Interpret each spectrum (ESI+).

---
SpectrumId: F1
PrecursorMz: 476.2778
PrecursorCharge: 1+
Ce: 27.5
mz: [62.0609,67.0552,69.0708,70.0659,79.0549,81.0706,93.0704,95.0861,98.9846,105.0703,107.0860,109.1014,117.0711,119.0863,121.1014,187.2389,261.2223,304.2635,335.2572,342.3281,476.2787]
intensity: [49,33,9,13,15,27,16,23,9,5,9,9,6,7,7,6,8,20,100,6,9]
Level 3: LPE 18:3 | C23H42NO7P | [M+H]+.
Fragment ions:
- 62.0609 = C2H8NO+
- 67.0552 = C5H7+
- 69.0708 = C5H9+
- 70.0659 = C4H8N+
- 79.0549 = C6H7+
- 81.0706 = C6H9+
- 93.0704 = C7H9+
- 95.0861 = C7H11+
- 98.9846 = H4O4P+
- 105.0703 = C8H9+
- 107.0860 = C8H11+
- 109.1014 = C8H13+
- 119.0863 = C9H11+
- 121.1014 = C9H13+
- 261.2223 = C18H29O+
- 304.2635 = C20H34NO+ (loss of C3H9O6P)
- 335.2572 = C21H35O3+ (loss of C2H8NO4P)
- 476.2787 = C23H43NO7P+ (precursor)

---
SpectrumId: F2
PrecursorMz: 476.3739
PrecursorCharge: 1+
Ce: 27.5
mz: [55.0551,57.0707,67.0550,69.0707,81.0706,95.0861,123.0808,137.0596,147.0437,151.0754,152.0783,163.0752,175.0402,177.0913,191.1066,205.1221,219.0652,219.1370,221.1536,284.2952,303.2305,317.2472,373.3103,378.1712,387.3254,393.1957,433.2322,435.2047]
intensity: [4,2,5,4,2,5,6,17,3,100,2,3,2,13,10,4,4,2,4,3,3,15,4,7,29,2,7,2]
The ion is C29H50NO4+. Estimated probability 0.98.
Fragment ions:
- 67.0550 = C5H7+
- 95.0861 = C7H11+
- 123.0808 = C8H11O+
- 137.0596 = C8H9O2+
- 151.0754 = C9H11O2+
- 177.0913 = C11H13O2+
- 191.1066 = C12H15O2+
- 317.2472 = C21H33O2+ (loss of C8H17NO2)
- 373.3103 = C25H41O2+ (loss of C4H9NO2)
- 387.3254 = C26H43O2+ (loss of C3H7NO2)

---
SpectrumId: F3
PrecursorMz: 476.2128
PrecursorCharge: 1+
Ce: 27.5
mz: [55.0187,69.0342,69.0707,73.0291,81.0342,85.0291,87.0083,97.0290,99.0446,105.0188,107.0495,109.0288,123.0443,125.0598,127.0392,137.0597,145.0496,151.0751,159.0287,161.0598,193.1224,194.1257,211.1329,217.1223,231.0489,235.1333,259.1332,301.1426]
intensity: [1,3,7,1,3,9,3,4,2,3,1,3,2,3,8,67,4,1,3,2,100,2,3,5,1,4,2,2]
Likely formula C21H30O11 ([M+NH4]+, ion C21H34NO11+). Estimated probability 1.00.
Fragment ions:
- 69.0707 = C5H9+
- 85.0291 = C4H5O2+
- 127.0392 = C6H7O3+
- 137.0597 = C8H9O2+
- 193.1224 = C12H17O2+
- 217.1223 = C14H17O2+

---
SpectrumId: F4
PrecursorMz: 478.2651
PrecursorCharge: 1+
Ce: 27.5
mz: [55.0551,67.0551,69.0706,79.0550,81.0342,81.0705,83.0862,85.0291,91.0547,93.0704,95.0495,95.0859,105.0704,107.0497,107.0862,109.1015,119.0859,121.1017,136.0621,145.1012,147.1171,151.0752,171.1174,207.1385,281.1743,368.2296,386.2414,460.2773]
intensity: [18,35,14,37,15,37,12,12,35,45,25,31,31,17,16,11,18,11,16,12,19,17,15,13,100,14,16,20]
Likely formula C22H36O10 ([M+NH4]+, ion C22H40NO10+). Estimated probability 0.92.
Fragment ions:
- 55.0551 = C4H7+
- 67.0551 = C5H7+
- 69.0706 = C5H9+
- 79.0550 = C6H7+
- 81.0342 = C5H5O+
- 81.0705 = C6H9+
- 83.0862 = C6H11+
- 85.0291 = C4H5O2+
- 91.0547 = C7H7+
- 93.0704 = C7H9+
- 95.0495 = C6H7O+
- 95.0859 = C7H11+
- 105.0704 = C8H9+
- 107.0497 = C7H7O+
- 107.0862 = C8H11+
- 109.1015 = C8H13+
- 119.0859 = C9H11+
- 121.1017 = C9H13+
- 145.1012 = C11H13+
- 147.1171 = C11H15+
- 151.0752 = C9H11O2+
- 171.1174 = C13H15+
- 207.1385 = C13H19O2+
- 281.1743 = C16H25O4+ (loss of C6H15NO6)

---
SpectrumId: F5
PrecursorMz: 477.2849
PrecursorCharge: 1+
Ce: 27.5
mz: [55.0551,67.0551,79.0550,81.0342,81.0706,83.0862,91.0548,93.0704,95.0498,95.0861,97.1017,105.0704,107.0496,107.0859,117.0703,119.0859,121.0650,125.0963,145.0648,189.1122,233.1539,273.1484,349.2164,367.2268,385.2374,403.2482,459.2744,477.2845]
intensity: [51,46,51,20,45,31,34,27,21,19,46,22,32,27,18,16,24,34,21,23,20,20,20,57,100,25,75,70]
The ion is C27H41O7+. Estimated probability 0.95.
Fragment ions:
- 55.0551 = C4H7+
- 67.0551 = C5H7+
- 79.0550 = C6H7+
- 81.0342 = C5H5O+
- 81.0706 = C6H9+
- 83.0862 = C6H11+
- 91.0548 = C7H7+
- 93.0704 = C7H9+
- 95.0498 = C6H7O+
- 95.0861 = C7H11+
- 97.1017 = C7H13+
- 105.0704 = C8H9+
- 107.0496 = C7H7O+
- 107.0859 = C8H11+
- 117.0703 = C9H9+
- 119.0859 = C9H11+
- 121.0650 = C8H9O+
- 125.0963 = C8H13O+
- 145.0648 = C10H9O+
- 189.1122 = C9H17O4+
- 233.1539 = C15H21O2+
- 273.1484 = C17H21O3+
- 349.2164 = C24H29O2+ (loss of C3H12O5)
- 367.2268 = C24H31O3+ (loss of C3H10O4)
- 385.2374 = C24H33O4+ (loss of C3H8O3)
- 403.2482 = C24H35O5+ (loss of C3H6O2)
- 459.2744 = C27H39O6+ (loss of H2O)
- 477.2845 = C27H41O7+ (precursor)

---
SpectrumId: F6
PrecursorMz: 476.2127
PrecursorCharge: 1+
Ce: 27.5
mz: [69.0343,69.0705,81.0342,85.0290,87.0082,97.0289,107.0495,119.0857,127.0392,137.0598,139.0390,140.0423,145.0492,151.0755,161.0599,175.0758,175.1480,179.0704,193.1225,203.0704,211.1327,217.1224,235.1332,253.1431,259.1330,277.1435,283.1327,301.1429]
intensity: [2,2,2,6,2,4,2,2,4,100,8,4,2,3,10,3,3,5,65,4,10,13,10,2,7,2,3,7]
Likely formula C21H30O11 ([M+NH4]+, ion C21H34NO11+). Estimated probability 0.98.
Fragment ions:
- 85.0290 = C4H5O2+
- 137.0598 = C8H9O2+
- 139.0390 = C7H7O3+
- 161.0599 = C10H9O2+
- 179.0704 = C10H11O3+
- 193.1225 = C12H17O2+
- 211.1327 = C12H19O3+
- 217.1224 = C14H17O2+
- 235.1332 = C14H19O3+
- 259.1330 = C16H19O3+
- 301.1429 = C18H21O4+ (loss of C3H13NO7)

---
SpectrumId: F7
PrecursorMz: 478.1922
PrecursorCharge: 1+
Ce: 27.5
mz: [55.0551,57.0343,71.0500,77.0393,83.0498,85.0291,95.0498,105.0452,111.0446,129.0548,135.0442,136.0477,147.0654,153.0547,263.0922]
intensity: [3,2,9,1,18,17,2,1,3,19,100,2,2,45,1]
Likely formula C20H28O12 ([M+NH4]+, ion C20H32NO12+). Likely class: Organooxygen compounds. Estimated probability 0.97.
Fragment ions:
- 71.0500 = C4H7O+
- 83.0498 = C5H7O+
- 85.0291 = C4H5O2+
- 129.0548 = C6H9O3+
- 135.0442 = C8H7O2+
- 153.0547 = C8H9O3+

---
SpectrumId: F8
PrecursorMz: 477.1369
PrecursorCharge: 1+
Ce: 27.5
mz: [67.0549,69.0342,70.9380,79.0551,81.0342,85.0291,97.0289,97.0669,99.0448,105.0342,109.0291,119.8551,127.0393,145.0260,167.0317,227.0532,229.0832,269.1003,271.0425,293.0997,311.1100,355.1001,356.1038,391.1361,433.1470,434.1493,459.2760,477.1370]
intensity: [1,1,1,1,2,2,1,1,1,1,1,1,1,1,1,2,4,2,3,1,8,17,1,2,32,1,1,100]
Likely formula C21H26O11 ([M+Na]+, ion C21H26NaO11+). Estimated probability 0.96.
Candidates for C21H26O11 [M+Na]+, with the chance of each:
- CC(=CCOC(=O)c1ccccc1)COC1OC(COC(=O)CC(=O)O)C(O)C(O)C1O (in silico): 0.15
- none of these: 0.85
Fragment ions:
- 81.0342 = C5H5O+
- 85.0291 = C4H5O2+
- 105.0342 = C7H5O+
- 109.0291 = C6H5O2+
- 227.0532 = C8H12NaO6+
- 229.0832 = C12H14NaO3+
- 269.1003 = C11H18NaO6+
- 271.0425 = C9H12NaO8+
- 311.1100 = C13H20NaO7+ (loss of C8H6O4)
- 355.1001 = C14H20NaO9+ (loss of C7H6O2)
- 391.1361 = C18H24NaO8+ (loss of C3H2O3)
- 433.1470 = C20H26NaO9+ (loss of CO2)
- 477.1370 = C21H26NaO11+ (precursor)

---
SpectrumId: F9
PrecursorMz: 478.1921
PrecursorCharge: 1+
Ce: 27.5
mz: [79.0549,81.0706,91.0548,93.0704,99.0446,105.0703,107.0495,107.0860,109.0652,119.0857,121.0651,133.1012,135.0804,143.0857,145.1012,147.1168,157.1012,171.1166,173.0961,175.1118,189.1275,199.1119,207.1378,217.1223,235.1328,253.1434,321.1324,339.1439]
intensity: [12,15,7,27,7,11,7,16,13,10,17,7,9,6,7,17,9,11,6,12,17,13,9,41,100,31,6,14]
Likely formula C20H28O12 ([M+NH4]+, ion C20H32NO12+). Estimated probability 0.97.
Fragment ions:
- 79.0549 = C6H7+
- 81.0706 = C6H9+
- 91.0548 = C7H7+
- 93.0704 = C7H9+
- 99.0446 = C5H7O2+
- 105.0703 = C8H9+
- 107.0495 = C7H7O+
- 107.0860 = C8H11+
- 109.0652 = C7H9O+
- 119.0857 = C9H11+
- 121.0651 = C8H9O+
- 133.1012 = C10H13+
- 135.0804 = C9H11O+
- 143.0857 = C11H11+
- 145.1012 = C11H13+
- 147.1168 = C11H15+
- 157.1012 = C12H13+
- 171.1166 = C13H15+
- 173.0961 = C12H13O+
- 175.1118 = C12H15O+
- 189.1275 = C13H17O+
- 199.1119 = C14H15O+
- 207.1378 = C13H19O2+
- 217.1223 = C14H17O2+
- 235.1328 = C14H19O3+
- 253.1434 = C14H21O4+
- 321.1324 = C17H21O6+ (loss of C3H11NO6)
- 339.1439 = C17H23O7+ (loss of C3H9NO5)

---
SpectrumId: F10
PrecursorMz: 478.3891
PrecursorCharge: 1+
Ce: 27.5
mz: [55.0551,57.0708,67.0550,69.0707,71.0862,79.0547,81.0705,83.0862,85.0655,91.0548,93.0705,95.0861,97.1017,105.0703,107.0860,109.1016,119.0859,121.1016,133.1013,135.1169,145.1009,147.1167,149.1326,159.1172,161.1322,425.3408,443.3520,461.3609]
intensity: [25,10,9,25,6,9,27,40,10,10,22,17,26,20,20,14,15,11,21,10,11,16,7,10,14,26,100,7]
Likely formula C29H48O4 ([M+NH4]+, ion C29H52NO4+). Estimated probability 0.92.
Fragment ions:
- 55.0551 = C4H7+
- 57.0708 = C4H9+
- 67.0550 = C5H7+
- 69.0707 = C5H9+
- 71.0862 = C5H11+
- 79.0547 = C6H7+
- 81.0705 = C6H9+
- 83.0862 = C6H11+
- 85.0655 = C5H9O+
- 91.0548 = C7H7+
- 93.0705 = C7H9+
- 95.0861 = C7H11+
- 97.1017 = C7H13+
- 105.0703 = C8H9+
- 107.0860 = C8H11+
- 109.1016 = C8H13+
- 119.0859 = C9H11+
- 121.1016 = C9H13+
- 133.1013 = C10H13+
- 135.1169 = C10H15+
- 145.1009 = C11H13+
- 147.1167 = C11H15+
- 149.1326 = C11H17+
- 159.1172 = C12H15+
- 161.1322 = C12H17+
- 425.3408 = C29H45O2+ (loss of 2 H2O + NH3)
- 443.3520 = C29H47O3+ (loss of H2O + NH3)

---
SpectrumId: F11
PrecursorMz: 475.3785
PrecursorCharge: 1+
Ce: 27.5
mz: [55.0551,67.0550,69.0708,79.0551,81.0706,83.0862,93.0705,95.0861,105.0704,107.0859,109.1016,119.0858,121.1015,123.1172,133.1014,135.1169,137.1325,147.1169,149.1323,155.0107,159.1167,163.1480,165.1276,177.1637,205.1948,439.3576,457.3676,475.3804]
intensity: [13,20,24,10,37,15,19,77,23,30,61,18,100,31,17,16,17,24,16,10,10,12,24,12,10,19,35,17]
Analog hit: Dipterocarpol | CC(C)=CCCC(C)(O)C1CCC2(C)C1CCC1C3(C)CCC(=O)C(C)(C)C3CCC12C | [M+H]+ | delta +31.9898 | +O2. Ion C30H51O4+, neutral C30H50O4. Probably two more oxygens; the site is not known. Treat the relationship as a lead only.
Fragment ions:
- 55.0551 = C4H7+
- 67.0550 = C5H7+
- 69.0708 = C5H9+
- 79.0551 = C6H7+
- 81.0706 = C6H9+
- 83.0862 = C6H11+
- 93.0705 = C7H9+
- 95.0861 = C7H11+
- 105.0704 = C8H9+
- 107.0859 = C8H11+
- 109.1016 = C8H13+
- 119.0858 = C9H11+
- 121.1015 = C9H13+
- 123.1172 = C9H15+
- 133.1014 = C10H13+
- 135.1169 = C10H15+
- 137.1325 = C10H17+
- 147.1169 = C11H15+
- 149.1323 = C11H17+
- 159.1167 = C12H15+
- 163.1480 = C12H19+
- 177.1637 = C13H21+
- 205.1948 = C15H25+
- 439.3576 = C30H47O2+ (loss of 2 H2O)
- 457.3676 = C30H49O3+ (loss of H2O)
- 475.3804 = C30H51O4+ (precursor)

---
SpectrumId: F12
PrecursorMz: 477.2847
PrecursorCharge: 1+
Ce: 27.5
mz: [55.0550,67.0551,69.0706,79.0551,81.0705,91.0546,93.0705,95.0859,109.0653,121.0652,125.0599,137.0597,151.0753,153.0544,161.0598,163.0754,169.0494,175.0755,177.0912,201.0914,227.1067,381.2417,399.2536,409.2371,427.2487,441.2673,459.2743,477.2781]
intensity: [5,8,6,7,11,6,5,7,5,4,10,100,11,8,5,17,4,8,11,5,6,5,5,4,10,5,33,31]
The ion is C27H41O7+. Estimated probability 0.96.
Fragment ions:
- 55.0550 = C4H7+
- 67.0551 = C5H7+
- 69.0706 = C5H9+
- 79.0551 = C6H7+
- 81.0705 = C6H9+
- 91.0546 = C7H7+
- 93.0705 = C7H9+
- 95.0859 = C7H11+
- 109.0653 = C7H9O+
- 121.0652 = C8H9O+
- 125.0599 = C7H9O2+
- 137.0597 = C8H9O2+
- 151.0753 = C9H11O2+
- 153.0544 = C8H9O3+
- 161.0598 = C10H9O2+
- 163.0754 = C10H11O2+
- 169.0494 = C8H9O4+
- 175.0755 = C11H11O2+
- 177.0912 = C11H13O2+
- 201.0914 = C13H13O2+
- 227.1067 = C15H15O2+
- 381.2417 = C25H33O3+ (loss of C2H8O4)
- 399.2536 = C25H35O4+ (loss of C2H6O3)
- 409.2371 = C26H33O4+ (loss of CH8O3)
- 427.2487 = C26H35O5+ (loss of CH6O2)
- 459.2743 = C27H39O6+ (loss of H2O)

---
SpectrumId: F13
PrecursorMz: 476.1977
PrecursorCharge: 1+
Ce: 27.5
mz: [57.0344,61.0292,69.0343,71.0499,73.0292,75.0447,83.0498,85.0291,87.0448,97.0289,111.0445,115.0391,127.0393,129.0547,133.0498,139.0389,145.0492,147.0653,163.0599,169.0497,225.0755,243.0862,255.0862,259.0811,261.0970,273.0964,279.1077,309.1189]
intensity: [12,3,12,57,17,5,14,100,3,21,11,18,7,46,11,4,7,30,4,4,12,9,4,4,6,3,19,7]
Likely formula C17H30O14 ([M+NH4]+, ion C17H34NO14+). Estimated probability 0.97.
Fragment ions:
- 57.0344 = C3H5O+
- 69.0343 = C4H5O+
- 71.0499 = C4H7O+
- 73.0292 = C3H5O2+
- 75.0447 = C3H7O2+
- 83.0498 = C5H7O+
- 85.0291 = C4H5O2+
- 97.0289 = C5H5O2+
- 111.0445 = C6H7O2+
- 115.0391 = C5H7O3+
- 127.0393 = C6H7O3+
- 129.0547 = C6H9O3+
- 133.0498 = C5H9O4+
- 145.0492 = C6H9O4+
- 147.0653 = C6H11O4+
- 163.0599 = C6H11O5+
- 225.0755 = C11H13O5+
- 243.0862 = C11H15O6+
- 261.0970 = C11H17O7+
- 279.1077 = C11H19O8+ (loss of C6H15NO6)
- 309.1189 = C12H21O9+ (loss of C5H13NO5)

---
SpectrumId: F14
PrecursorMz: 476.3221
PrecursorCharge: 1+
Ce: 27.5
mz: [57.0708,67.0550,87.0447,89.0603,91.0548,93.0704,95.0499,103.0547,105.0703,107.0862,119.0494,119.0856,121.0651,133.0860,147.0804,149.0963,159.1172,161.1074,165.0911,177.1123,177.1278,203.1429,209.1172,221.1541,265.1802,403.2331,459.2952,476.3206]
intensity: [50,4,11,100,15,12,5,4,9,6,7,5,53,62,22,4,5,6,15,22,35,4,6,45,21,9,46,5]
Ion C24H46NO8+; neutral C24H42O8, RDBE 4; structure open.
Fragment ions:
- 57.0708 = C4H9+
- 67.0550 = C5H7+
- 87.0447 = C4H7O2+
- 89.0603 = C4H9O2+
- 91.0548 = C7H7+
- 93.0704 = C7H9+
- 95.0499 = C6H7O+
- 105.0703 = C8H9+
- 107.0862 = C8H11+
- 119.0494 = C8H7O+
- 119.0856 = C9H11+
- 121.0651 = C8H9O+
- 133.0860 = C6H13O3+
- 147.0804 = C10H11O+
- 159.1172 = C12H15+
- 165.0911 = C10H13O2+
- 177.1123 = C8H17O4+
- 177.1278 = C12H17O+
- 203.1429 = C14H19O+
- 209.1172 = C12H17O3+
- 221.1541 = C14H21O2+
- 403.2331 = C20H35O8+ (loss of C4H11N)
- 459.2952 = C24H43O8+ (loss of NH3)
- 476.3206 = C24H46NO8+ (precursor)

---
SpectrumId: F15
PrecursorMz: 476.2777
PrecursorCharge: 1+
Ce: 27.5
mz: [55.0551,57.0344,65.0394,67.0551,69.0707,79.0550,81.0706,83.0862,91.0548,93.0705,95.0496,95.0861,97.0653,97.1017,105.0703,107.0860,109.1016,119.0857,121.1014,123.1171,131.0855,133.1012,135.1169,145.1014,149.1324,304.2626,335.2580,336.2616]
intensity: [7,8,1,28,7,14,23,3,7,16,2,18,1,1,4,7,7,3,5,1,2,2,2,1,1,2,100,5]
Fragments are those of a lysophosphatidylethanolamine. Mass fits LPE 18:3, C23H42NO7P, as [M+H]+.
Fragment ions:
- 55.0551 = C4H7+
- 57.0344 = C3H5O+
- 67.0551 = C5H7+
- 69.0707 = C5H9+
- 79.0550 = C6H7+
- 81.0706 = C6H9+
- 91.0548 = C7H7+
- 93.0705 = C7H9+
- 95.0861 = C7H11+
- 107.0860 = C8H11+
- 109.1016 = C8H13+
- 121.1014 = C9H13+
- 335.2580 = C21H35O3+ (loss of C2H8NO4P)

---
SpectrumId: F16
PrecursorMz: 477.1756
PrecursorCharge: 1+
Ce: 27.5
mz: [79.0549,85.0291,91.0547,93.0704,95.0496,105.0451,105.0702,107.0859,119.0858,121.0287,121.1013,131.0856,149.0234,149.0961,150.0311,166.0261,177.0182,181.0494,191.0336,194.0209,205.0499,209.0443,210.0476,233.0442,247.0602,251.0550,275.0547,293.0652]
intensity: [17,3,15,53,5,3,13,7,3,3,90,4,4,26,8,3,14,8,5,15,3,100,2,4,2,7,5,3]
The ion is C24H29O10+. Estimated probability 0.95.
Fragment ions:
- 79.0549 = C6H7+
- 91.0547 = C7H7+
- 93.0704 = C7H9+
- 95.0496 = C6H7O+
- 105.0702 = C8H9+
- 107.0859 = C8H11+
- 121.1013 = C9H13+
- 149.0234 = C8H5O3+
- 149.0961 = C10H13O+
- 177.0182 = C9H5O4+
- 181.0494 = C9H9O4+
- 191.0336 = C10H7O4+
- 194.0209 = C9H6O5+•
- 209.0443 = C10H9O5+
- 251.0550 = C12H11O6+
- 275.0547 = C14H11O6+

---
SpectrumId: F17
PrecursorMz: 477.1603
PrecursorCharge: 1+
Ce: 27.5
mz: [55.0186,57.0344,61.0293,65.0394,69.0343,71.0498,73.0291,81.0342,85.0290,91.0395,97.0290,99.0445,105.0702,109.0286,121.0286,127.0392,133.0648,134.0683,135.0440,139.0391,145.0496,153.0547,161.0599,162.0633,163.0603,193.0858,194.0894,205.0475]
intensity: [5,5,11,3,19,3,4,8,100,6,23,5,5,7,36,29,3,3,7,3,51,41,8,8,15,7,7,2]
The ion is C20H29O13+. Estimated probability 0.98.
Fragment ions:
- 55.0186 = C3H3O+
- 57.0344 = C3H5O+
- 61.0293 = C2H5O2+
- 69.0343 = C4H5O+
- 73.0291 = C3H5O2+
- 81.0342 = C5H5O+
- 85.0290 = C4H5O2+
- 91.0395 = C3H7O3+
- 97.0290 = C5H5O2+
- 99.0445 = C5H7O2+
- 105.0702 = C8H9+
- 109.0286 = C6H5O2+
- 121.0286 = C7H5O2+
- 127.0392 = C6H7O3+
- 135.0440 = C8H7O2+
- 145.0496 = C6H9O4+
- 153.0547 = C8H9O3+
- 161.0599 = C10H9O2+
- 163.0603 = C6H11O5+
- 193.0858 = C11H13O3+

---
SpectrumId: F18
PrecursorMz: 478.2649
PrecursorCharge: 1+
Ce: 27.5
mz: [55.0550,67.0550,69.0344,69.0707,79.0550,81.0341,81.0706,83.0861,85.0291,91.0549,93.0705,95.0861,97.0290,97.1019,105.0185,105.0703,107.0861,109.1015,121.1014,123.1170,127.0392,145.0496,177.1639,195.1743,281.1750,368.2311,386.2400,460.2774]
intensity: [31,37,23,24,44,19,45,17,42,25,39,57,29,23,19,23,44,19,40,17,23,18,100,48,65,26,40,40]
The ion is C22H40NO10+. Estimated probability 0.99.
Fragment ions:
- 55.0550 = C4H7+
- 67.0550 = C5H7+
- 69.0344 = C4H5O+
- 69.0707 = C5H9+
- 79.0550 = C6H7+
- 81.0341 = C5H5O+
- 81.0706 = C6H9+
- 83.0861 = C6H11+
- 85.0291 = C4H5O2+
- 91.0549 = C7H7+
- 93.0705 = C7H9+
- 95.0861 = C7H11+
- 97.0290 = C5H5O2+
- 97.1019 = C7H13+
- 105.0185 = C3H5O4+
- 105.0703 = C8H9+
- 107.0861 = C8H11+
- 109.1015 = C8H13+
- 121.1014 = C9H13+
- 123.1170 = C9H15+
- 127.0392 = C6H7O3+
- 145.0496 = C6H9O4+
- 177.1639 = C13H21+
- 195.1743 = C13H23O+
- 281.1750 = C16H25O4+ (loss of C6H15NO6)
- 386.2400 = C16H36NO9+ (loss of C6H4O)

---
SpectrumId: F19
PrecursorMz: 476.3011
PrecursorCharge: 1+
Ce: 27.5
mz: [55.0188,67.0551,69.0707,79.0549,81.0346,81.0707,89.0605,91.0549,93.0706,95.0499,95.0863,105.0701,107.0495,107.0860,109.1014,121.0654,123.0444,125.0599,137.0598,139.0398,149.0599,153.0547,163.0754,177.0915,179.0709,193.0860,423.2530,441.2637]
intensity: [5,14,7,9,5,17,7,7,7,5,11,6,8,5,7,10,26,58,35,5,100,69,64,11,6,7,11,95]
Likely formula C27H38O6 ([M+NH4]+, ion C27H42NO6+). Estimated probability 0.98.
Fragment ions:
- 55.0188 = C3H3O+
- 67.0551 = C5H7+
- 69.0707 = C5H9+
- 79.0549 = C6H7+
- 81.0707 = C6H9+
- 91.0549 = C7H7+
- 93.0706 = C7H9+
- 95.0499 = C6H7O+
- 95.0863 = C7H11+
- 105.0701 = C8H9+
- 107.0495 = C7H7O+
- 107.0860 = C8H11+
- 109.1014 = C8H13+
- 121.0654 = C8H9O+
- 123.0444 = C7H7O2+
- 125.0599 = C7H9O2+
- 137.0598 = C8H9O2+
- 139.0398 = C7H7O3+
- 149.0599 = C9H9O2+
- 153.0547 = C8H9O3+
- 163.0754 = C10H11O2+
- 177.0915 = C11H13O2+
- 179.0709 = C10H11O3+
- 193.0860 = C11H13O3+
- 423.2530 = C27H35O4+ (loss of 2 H2O + NH3)
- 441.2637 = C27H37O5+ (loss of H2O + NH3)

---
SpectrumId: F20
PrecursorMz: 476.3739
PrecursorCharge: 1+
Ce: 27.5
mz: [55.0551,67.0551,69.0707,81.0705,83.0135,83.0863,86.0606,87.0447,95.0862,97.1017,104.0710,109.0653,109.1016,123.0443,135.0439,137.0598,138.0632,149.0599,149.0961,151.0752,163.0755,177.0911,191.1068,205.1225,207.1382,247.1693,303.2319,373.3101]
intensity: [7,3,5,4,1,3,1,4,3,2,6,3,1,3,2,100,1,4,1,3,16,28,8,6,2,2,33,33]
The ion is C29H50NO4+. Estimated probability 0.98.
Fragment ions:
- 55.0551 = C4H7+
- 69.0707 = C5H9+
- 137.0598 = C8H9O2+
- 163.0755 = C10H11O2+
- 177.0911 = C11H13O2+
- 191.1068 = C12H15O2+
- 205.1225 = C13H17O2+
- 303.2319 = C20H31O2+ (loss of C9H19NO2)
- 373.3101 = C25H41O2+ (loss of C4H9NO2)

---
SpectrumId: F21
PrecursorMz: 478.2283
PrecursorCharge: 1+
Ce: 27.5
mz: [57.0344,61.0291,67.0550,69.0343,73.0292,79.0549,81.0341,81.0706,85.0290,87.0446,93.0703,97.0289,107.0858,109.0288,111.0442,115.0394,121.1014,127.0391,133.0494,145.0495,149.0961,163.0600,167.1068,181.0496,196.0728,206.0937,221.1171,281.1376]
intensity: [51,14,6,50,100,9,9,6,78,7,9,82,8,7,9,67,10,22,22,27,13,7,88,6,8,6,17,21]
Likely formula C21H32O11 ([M+NH4]+, ion C21H36NO11+). Estimated probability 0.98.
Candidates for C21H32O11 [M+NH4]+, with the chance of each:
- CC1(C)C2CC=C(C(=O)OC3OC(COC4OCC(O)C(O)C4O)C(O)C(O)C3O)C1C2: 0.21
- C=C(C)C1CC=C(C(=O)OC2OC(COC3OCC(O)C(O)C3O)C(O)C(O)C2O)CC1: 0.09
- none of these: 0.70
Fragment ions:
- 57.0344 = C3H5O+
- 61.0291 = C2H5O2+
- 67.0550 = C5H7+
- 69.0343 = C4H5O+
- 73.0292 = C3H5O2+
- 79.0549 = C6H7+
- 81.0341 = C5H5O+
- 81.0706 = C6H9+
- 85.0290 = C4H5O2+
- 87.0446 = C4H7O2+
- 93.0703 = C7H9+
- 97.0289 = C5H5O2+
- 107.0858 = C8H11+
- 109.0288 = C6H5O2+
- 111.0442 = C6H7O2+
- 115.0394 = C5H7O3+
- 121.1014 = C9H13+
- 127.0391 = C6H7O3+
- 133.0494 = C5H9O4+
- 145.0495 = C6H9O4+
- 149.0961 = C10H13O+
- 163.0600 = C6H11O5+
- 167.1068 = C10H15O2+
- 181.0496 = C9H9O4+
- 221.1171 = C13H17O3+
- 281.1376 = C15H21O5+ (loss of C6H15NO6)

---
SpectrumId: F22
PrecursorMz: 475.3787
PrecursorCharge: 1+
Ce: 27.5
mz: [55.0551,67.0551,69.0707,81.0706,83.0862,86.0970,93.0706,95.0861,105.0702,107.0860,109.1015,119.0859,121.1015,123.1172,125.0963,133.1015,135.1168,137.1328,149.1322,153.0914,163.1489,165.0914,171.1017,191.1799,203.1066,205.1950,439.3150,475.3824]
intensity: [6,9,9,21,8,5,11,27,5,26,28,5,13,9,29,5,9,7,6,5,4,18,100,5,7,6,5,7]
The ion is C30H51O4+. Estimated probability 0.99.
Fragment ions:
- 55.0551 = C4H7+
- 67.0551 = C5H7+
- 69.0707 = C5H9+
- 81.0706 = C6H9+
- 83.0862 = C6H11+
- 93.0706 = C7H9+
- 95.0861 = C7H11+
- 105.0702 = C8H9+
- 107.0860 = C8H11+
- 109.1015 = C8H13+
- 119.0859 = C9H11+
- 121.1015 = C9H13+
- 123.1172 = C9H15+
- 125.0963 = C8H13O+
- 133.1015 = C10H13+
- 135.1168 = C10H15+
- 137.1328 = C10H17+
- 149.1322 = C11H17+
- 153.0914 = C9H13O2+
- 163.1489 = C12H19+
- 165.0914 = C10H13O2+
- 171.1017 = C9H15O3+
- 191.1799 = C14H23+
- 203.1066 = C13H15O2+
- 205.1950 = C15H25+
- 475.3824 = C30H51O4+ (precursor)

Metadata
Organism listed for the study: Ardisia japonica
Acquired on: Q Exactive
Project: Reference metabolome of Ardisia japonica, several tissues, redundant spectra removed
